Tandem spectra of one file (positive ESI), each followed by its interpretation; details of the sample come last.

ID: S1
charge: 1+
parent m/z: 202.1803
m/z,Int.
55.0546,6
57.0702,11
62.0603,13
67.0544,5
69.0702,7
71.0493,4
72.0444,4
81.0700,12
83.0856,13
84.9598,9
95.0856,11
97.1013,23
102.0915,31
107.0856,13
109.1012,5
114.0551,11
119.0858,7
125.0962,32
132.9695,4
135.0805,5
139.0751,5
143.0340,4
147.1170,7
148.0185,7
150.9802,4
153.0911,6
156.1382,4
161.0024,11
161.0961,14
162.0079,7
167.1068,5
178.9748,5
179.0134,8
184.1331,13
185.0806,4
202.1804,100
Ion formula C11H24NO2+; adduct and structure open. Estimated probability 0.99. Observed at 2.6 min.
Annotated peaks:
55.0546 C4H7+
57.0702 C4H9+
67.0544 C5H7+
69.0702 C5H9+
71.0493 C4H7O+
81.0700 C6H9+
83.0856 C6H11+
95.0856 C7H11+
97.1013 C7H13+
107.0856 C8H11+
109.1012 C8H13+
125.0962 C8H13O+
156.1382 C9H18NO+
202.1804 C11H24NO2+ (precursor)

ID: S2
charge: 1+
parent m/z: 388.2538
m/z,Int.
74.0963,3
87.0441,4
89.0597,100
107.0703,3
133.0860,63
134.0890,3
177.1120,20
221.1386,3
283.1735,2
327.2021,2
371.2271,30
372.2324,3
Best structure, with high confidence: Octaethylene glycol, OCCOCCOCCOCCOCCOCCOCCOCCO (C16H34O9, [M+NH4]+). Likely class: Organooxygen compounds. Estimated probability 0.91. Observed at 2.7 min.
Structure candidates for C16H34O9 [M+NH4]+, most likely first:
0.91 Octaethylene glycol, OCCOCCOCCOCCOCCOCCOCCOCCO
0.09 something else
Annotated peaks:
87.0441 C4H7O2+
89.0597 C4H9O2+ (piece *CCOCCO)
133.0860 C6H13O3+ (piece *CCOCCOCCO)
177.1120 C8H17O4+ (piece *CCOCCOCCOCCO)
371.2271 C16H35O9+

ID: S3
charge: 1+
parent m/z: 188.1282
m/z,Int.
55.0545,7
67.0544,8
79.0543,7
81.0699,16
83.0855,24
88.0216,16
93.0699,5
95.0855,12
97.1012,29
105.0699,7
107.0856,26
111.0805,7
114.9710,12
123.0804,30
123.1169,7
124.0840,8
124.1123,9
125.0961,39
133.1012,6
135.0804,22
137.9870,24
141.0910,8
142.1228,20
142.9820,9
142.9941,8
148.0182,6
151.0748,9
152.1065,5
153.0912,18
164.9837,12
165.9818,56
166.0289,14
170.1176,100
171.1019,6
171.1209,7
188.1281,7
Ion formula C9H18NO3+; adduct and structure open. Estimated probability 1.00. Observed at 2.7 min.
Annotated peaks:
55.0545 C4H7+
67.0544 C5H7+
79.0543 C6H7+
81.0699 C6H9+
83.0855 C6H11+
93.0699 C7H9+
95.0855 C7H11+
97.1012 C7H13+
105.0699 C8H9+
107.0856 C8H11+
111.0805 C7H11O+
123.0804 C8H11O+
124.1123 C8H14N+
125.0961 C8H13O+
135.0804 C9H11O+
141.0910 C8H13O2+
142.1228 C8H16NO+
152.1065 C9H14NO+
153.0912 C9H13O2+
170.1176 C9H16NO2+
171.1019 C9H15O3+
188.1281 C9H18NO3+ (precursor)

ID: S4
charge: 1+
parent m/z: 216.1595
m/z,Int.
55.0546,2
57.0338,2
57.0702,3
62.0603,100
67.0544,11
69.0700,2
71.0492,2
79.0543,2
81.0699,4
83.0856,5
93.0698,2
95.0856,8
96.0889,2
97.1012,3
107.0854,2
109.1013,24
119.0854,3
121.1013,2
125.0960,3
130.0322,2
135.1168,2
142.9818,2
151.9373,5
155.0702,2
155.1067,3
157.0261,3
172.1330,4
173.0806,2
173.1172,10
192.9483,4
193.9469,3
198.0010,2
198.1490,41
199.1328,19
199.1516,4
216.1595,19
C11H22NO3+; most likely C11H21NO3 as [M+H]+. No structure assigned. Likely class: Organonitrogen compounds. Estimated probability 0.96. Observed at 2.8 min.
Structure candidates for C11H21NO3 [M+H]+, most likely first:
0.11 O=CCCCCCCCC(=O)NCCO (in silico)
0.07 CC(=O)CCCCCCC(=O)NCCO (in silico)
0.82 something else
Annotated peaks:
62.0603 C2H8NO+
67.0544 C5H7+
83.0856 C6H11+
95.0856 C7H11+
109.1013 C8H13+
173.1172 C9H17O3+
198.1490 C11H20NO2+
199.1328 C11H19O3+
216.1595 C11H22NO3+ (precursor)

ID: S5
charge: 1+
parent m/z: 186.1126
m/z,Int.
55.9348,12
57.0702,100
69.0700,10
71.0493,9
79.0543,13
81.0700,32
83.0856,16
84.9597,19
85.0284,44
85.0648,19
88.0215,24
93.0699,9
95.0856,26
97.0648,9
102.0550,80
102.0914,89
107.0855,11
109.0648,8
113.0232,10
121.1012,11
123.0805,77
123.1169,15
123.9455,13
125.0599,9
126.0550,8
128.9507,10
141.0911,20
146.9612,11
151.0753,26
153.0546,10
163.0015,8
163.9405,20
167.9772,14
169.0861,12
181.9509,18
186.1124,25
Ion formula C9H16NO3+; adduct and structure open. Estimated probability 0.93. Observed at 2.8 min.
Annotated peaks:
57.0702 C4H9+
69.0700 C5H9+
71.0493 C4H7O+
79.0543 C6H7+
81.0700 C6H9+
83.0856 C6H11+
85.0284 C4H5O2+
85.0648 C5H9O+
93.0699 C7H9+
95.0856 C7H11+
97.0648 C6H9O+
107.0855 C8H11+
109.0648 C7H9O+
113.0232 C5H5O3+
123.0805 C8H11O+
125.0599 C7H9O2+
141.0911 C8H13O2+
151.0753 C9H11O2+
169.0861 C9H13O3+
186.1124 C9H16NO3+ (precursor)

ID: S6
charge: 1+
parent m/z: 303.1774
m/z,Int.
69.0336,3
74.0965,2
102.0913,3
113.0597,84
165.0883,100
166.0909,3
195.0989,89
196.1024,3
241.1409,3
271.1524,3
Ion formula C11H23N6O4+; adduct and structure open. Estimated probability 0.90. Observed at 3.1 min.
Annotated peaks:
113.0597 C6H9O2+
165.0883 C6H9N6+

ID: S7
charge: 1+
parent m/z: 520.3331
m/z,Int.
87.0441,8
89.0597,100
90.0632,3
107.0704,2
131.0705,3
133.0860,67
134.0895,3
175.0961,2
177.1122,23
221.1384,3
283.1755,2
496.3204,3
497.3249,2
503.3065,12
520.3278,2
Putatively undecaethylene glycol (C22H46O12, [M+NH4]+): OCCOCCOCCOCCOCCOCCOCCOCCOCCOCCOCCO A positional isomer or stereoisomer could give the same spectrum. Belongs to Organic oxygen compounds / Organooxygen compounds. Observed at 3.1 min.
Annotated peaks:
87.0441 C4H7O2+
89.0597 C4H9O2+ (piece *CCOCCO)
131.0705 C6H11O3+
133.0860 C6H13O3+ (piece *CCOCCOCCO)
175.0961 C8H15O4+
177.1122 C8H17O4+ (piece *CCOCCOCCOCCO)
221.1384 C10H21O5+ (piece *CCOCCOCCOCCOCCO)
503.3065 C22H47O12+
520.3278 C22H50NO12+ (precursor)

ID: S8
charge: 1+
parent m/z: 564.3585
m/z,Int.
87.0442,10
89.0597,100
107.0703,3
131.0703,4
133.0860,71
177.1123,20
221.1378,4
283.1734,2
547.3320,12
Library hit: dodecaethylene glycol; C24H50O13; [M+NH4]+; OCCOCCOCCOCCOCCOCCOCCOCCOCCOCCOCCOCCO. Class: Organooxygen compounds. Observed at 3.2 min.
Annotated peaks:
87.0442 C4H7O2+
89.0597 C4H9O2+ (piece *CCOCCO)
131.0703 C6H11O3+
133.0860 C6H13O3+ (piece *CCOCCOCCO)
177.1123 C8H17O4+ (piece *CCOCCOCCOCCO)
221.1378 C10H21O5+ (piece *CCOCCOCCOCCOCCO)
547.3320 C24H51O13+

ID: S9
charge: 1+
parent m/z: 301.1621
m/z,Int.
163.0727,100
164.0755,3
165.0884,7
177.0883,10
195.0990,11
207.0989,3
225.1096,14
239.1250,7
C11H21N6O4+; most likely C11H20N6O4 as [M+H]+. No structure assigned. Estimated probability 0.94. Observed at 3.3 min.
Structure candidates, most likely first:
0.18 COCNc1nc(N(CO)COC)nc(N(CO)COC)n1 as [M+H-H2O]+
0.07 COCNc1nc(NC(C)=O)nc(N(COC)COC)n1 as [M+H]+
0.06 COCN(CO)c1nc(NCO)nc(N(COC)COC)n1 as [M+H-H2O]+
0.04 COCNc1nc(N(C)COC)nc(N(C=O)COC)n1 as [M+H]+
0.65 something else
Annotated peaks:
163.0727 C6H7N6+
165.0884 C6H9N6+
195.0990 C7H11N6O+
225.1096 C8H13N6O2+
239.1250 C9H15N6O2+

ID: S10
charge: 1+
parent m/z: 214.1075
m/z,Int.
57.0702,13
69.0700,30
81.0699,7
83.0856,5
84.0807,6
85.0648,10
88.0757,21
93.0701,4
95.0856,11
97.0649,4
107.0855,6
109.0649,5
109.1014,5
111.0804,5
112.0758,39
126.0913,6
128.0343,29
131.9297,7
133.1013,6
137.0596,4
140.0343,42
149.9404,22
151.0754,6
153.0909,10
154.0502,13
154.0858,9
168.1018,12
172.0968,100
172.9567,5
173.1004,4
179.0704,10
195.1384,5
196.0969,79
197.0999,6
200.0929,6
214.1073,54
C10H16NO4+; most likely C10H15NO4 as [M+H]+. No structure assigned. Estimated probability 0.92. Observed at 3.3 min.
Annotated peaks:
57.0702 C4H9+
69.0700 C5H9+
81.0699 C6H9+
83.0856 C6H11+
84.0807 C5H10N+
85.0648 C5H9O+
88.0757 C4H10NO+
93.0701 C7H9+
95.0856 C7H11+
97.0649 C6H9O+
107.0855 C8H11+
109.0649 C7H9O+
109.1014 C8H13+
111.0804 C7H11O+
112.0758 C6H10NO+
126.0913 C7H12NO+
128.0343 C5H6NO3+
140.0343 C6H6NO3+
151.0754 C9H11O2+
153.0909 C9H13O2+
154.0502 C7H8NO3+
154.0858 C8H12NO2+
168.1018 C9H14NO2+
172.0968 C8H14NO3+
179.0704 C10H11O3+
196.0969 C10H14NO3+
214.1073 C10H16NO4+ (precursor)

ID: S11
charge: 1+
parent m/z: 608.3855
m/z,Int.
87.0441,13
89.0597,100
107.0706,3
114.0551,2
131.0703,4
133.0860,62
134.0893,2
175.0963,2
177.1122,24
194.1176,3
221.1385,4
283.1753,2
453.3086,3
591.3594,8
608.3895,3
C26H54O14, [M+NH4]+: HO-PEG13-OH or an isomer (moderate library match). OCCOCCOCCOCCOCCOCCOCCOCCOCCOCCOCCOCCOCCO. Observed at 3.3 min.
Annotated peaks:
87.0441 C4H7O2+
89.0597 C4H9O2+
133.0860 C6H13O3+
177.1122 C8H17O4+
221.1385 C10H21O5+
608.3895 C26H58NO14+ (precursor)

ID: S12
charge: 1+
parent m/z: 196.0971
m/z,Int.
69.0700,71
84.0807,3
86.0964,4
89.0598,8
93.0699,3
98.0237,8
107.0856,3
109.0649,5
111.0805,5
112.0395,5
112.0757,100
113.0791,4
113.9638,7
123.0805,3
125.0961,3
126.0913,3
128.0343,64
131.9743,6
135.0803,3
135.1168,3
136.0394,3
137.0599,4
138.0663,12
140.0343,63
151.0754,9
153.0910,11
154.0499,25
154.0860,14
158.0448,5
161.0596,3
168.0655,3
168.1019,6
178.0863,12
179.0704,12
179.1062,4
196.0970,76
Ion formula C10H14NO3+; adduct and structure open. Estimated probability 0.99. Observed at 3.3 min.
Annotated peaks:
69.0700 C5H9+
89.0598 C4H9O2+
98.0237 C4H4NO2+
109.0649 C7H9O+
111.0805 C7H11O+
112.0395 C5H6NO2+
112.0757 C6H10NO+
128.0343 C5H6NO3+
137.0599 C8H9O2+
140.0343 C6H6NO3+
151.0754 C9H11O2+
153.0910 C9H13O2+
154.0499 C7H8NO3+
154.0860 C8H12NO2+
168.1019 C9H14NO2+
178.0863 C10H12NO2+
179.0704 C10H11O3+
196.0970 C10H14NO3+ (precursor)

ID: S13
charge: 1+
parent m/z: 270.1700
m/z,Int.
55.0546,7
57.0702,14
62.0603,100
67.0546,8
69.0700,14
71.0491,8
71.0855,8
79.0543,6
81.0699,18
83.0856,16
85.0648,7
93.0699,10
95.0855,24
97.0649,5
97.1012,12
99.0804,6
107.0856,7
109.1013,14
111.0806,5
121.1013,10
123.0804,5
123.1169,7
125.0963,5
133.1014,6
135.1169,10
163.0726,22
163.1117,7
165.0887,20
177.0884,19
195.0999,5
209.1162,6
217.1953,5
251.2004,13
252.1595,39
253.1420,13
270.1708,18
Ion formula C14H24NO4+; adduct and structure open. Estimated probability 1.00. Observed at 3.4 min.
Annotated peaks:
55.0546 C4H7+
57.0702 C4H9+
62.0603 C2H8NO+
67.0546 C5H7+
69.0700 C5H9+
71.0491 C4H7O+
71.0855 C5H11+
79.0543 C6H7+
81.0699 C6H9+
83.0856 C6H11+
85.0648 C5H9O+
93.0699 C7H9+
95.0855 C7H11+
97.0649 C6H9O+
97.1012 C7H13+
99.0804 C6H11O+
107.0856 C8H11+
109.1013 C8H13+
111.0806 C7H11O+
121.1013 C9H13+
123.0804 C8H11O+
123.1169 C9H15+
125.0963 C8H13O+
133.1014 C10H13+
135.1169 C10H15+
163.1117 C11H15O+
252.1595 C14H22NO3+
270.1708 C14H24NO4+ (precursor)

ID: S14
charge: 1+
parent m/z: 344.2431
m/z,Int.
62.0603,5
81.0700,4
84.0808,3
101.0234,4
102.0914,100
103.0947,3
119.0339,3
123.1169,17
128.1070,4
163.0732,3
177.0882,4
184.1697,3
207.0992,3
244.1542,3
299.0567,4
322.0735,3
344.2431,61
C18H34NO5+; most likely C18H33NO5 as [M+H]+. No structure assigned. Likely class: Fatty Acyls. Estimated probability 0.97. Observed at 3.4 min.
Structure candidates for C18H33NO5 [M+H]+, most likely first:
0.07 CCCOC(=O)CCC(=O)OC1CC(C)(C)N(CCO)C(C)(C)C1 (in silico)
0.04 CC(C)OC(=O)CCC(=O)OC1CC(C)(C)N(CCO)C(C)(C)C1 (in silico)
0.89 something else
Annotated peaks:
62.0603 C2H8NO+
102.0914 C5H12NO+
123.1169 C9H15+
128.1070 C7H14NO+
344.2431 C18H34NO5+ (precursor)

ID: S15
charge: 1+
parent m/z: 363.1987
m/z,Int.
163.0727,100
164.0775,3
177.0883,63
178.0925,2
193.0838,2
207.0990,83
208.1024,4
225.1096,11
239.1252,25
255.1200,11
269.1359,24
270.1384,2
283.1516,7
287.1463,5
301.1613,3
C13H27N6O6+; most likely C13H26N6O6 as [M+H]+. No structure assigned. Likely class: Organonitrogen compounds. Estimated probability 0.94. Observed at 3.4 min.
Structure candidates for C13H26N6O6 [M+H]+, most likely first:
0.46 COCN(CO)c1nc(N(CO)COC)nc(N(COC)COC)n1
0.23 COCN(COC)c1nc(N(CO)CO)nc(N(COC)COC)n1
0.31 something else
Annotated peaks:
163.0727 C6H7N6+
177.0883 C7H9N6+
269.1359 C10H17N6O3+
283.1516 C11H19N6O3+
287.1463 C10H19N6O4+

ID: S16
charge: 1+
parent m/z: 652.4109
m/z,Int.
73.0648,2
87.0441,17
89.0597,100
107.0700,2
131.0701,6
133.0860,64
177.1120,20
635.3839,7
[M+NH4]+ of C28H58O15. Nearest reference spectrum HO-PEG14-OH, O(CCOCCO)CCOCCOCCOCCOCCOCCOCCOCCOCCOCCOCCOCCO; the fit is partial, so an isomer is as likely. Observed at 3.4 min.
Annotated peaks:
73.0648 C4H9O+
87.0441 C4H7O2+
89.0597 C4H9O2+
131.0701 C6H11O3+
133.0860 C6H13O3+
177.1120 C8H17O4+

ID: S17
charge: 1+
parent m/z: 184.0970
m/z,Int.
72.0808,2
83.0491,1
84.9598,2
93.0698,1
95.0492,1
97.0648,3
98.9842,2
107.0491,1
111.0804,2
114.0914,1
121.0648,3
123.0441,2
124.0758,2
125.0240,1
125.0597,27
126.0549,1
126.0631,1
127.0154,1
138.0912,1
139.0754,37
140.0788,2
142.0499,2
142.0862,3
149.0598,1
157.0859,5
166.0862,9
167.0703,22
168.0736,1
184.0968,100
Ion formula C9H14NO3+; adduct and structure open. Estimated probability 1.00. Observed at 3.4 min.
Annotated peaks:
72.0808 C4H10N+
97.0648 C6H9O+
111.0804 C7H11O+
121.0648 C8H9O+
123.0441 C7H7O2+
124.0758 C7H10NO+
125.0597 C7H9O2+
139.0754 C8H11O2+
142.0499 C6H8NO3+
142.0862 C7H12NO2+
157.0859 C8H13O3+
166.0862 C9H12NO2+
167.0703 C9H11O3+
184.0968 C9H14NO3+ (precursor)

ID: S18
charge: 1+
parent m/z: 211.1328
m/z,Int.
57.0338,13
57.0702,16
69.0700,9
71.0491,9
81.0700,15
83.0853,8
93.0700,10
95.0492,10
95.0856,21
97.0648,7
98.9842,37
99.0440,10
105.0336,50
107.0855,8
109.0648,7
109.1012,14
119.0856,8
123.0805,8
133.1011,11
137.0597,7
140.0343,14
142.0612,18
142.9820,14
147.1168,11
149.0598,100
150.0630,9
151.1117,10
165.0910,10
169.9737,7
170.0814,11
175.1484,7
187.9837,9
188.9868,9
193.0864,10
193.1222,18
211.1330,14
C12H19O3+; most likely C12H18O3 as [M+H]+. No structure assigned. Estimated probability 1.00. Observed at 3.5 min.
Structure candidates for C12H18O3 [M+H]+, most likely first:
0.14 Jasmonic acid, CCC=CCC1C(=O)CCC1CC(=O)O
0.86 something else
Annotated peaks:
57.0338 C3H5O+
57.0702 C4H9+
69.0700 C5H9+
71.0491 C4H7O+
81.0700 C6H9+
83.0853 C6H11+
93.0700 C7H9+
95.0492 C6H7O+
95.0856 C7H11+
97.0648 C6H9O+
99.0440 C5H7O2+
105.0336 C7H5O+
107.0855 C8H11+
109.0648 C7H9O+
109.1012 C8H13+
119.0856 C9H11+
123.0805 C8H11O+
133.1011 C10H13+
137.0597 C8H9O2+
147.1168 C11H15+
149.0598 C9H9O2+
151.1117 C10H15O+
165.0910 C10H13O2+
193.1222 C12H17O2+
211.1330 C12H19O3+ (precursor)

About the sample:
Instrument: Q Exactive
Sample metadata: method: C18 reverse phase, positive ESI, Q Exactive; run type: standard; material: altertoxin II; extract: ethyl acetate
Project: Chemical and Genetic Fungal Diversity
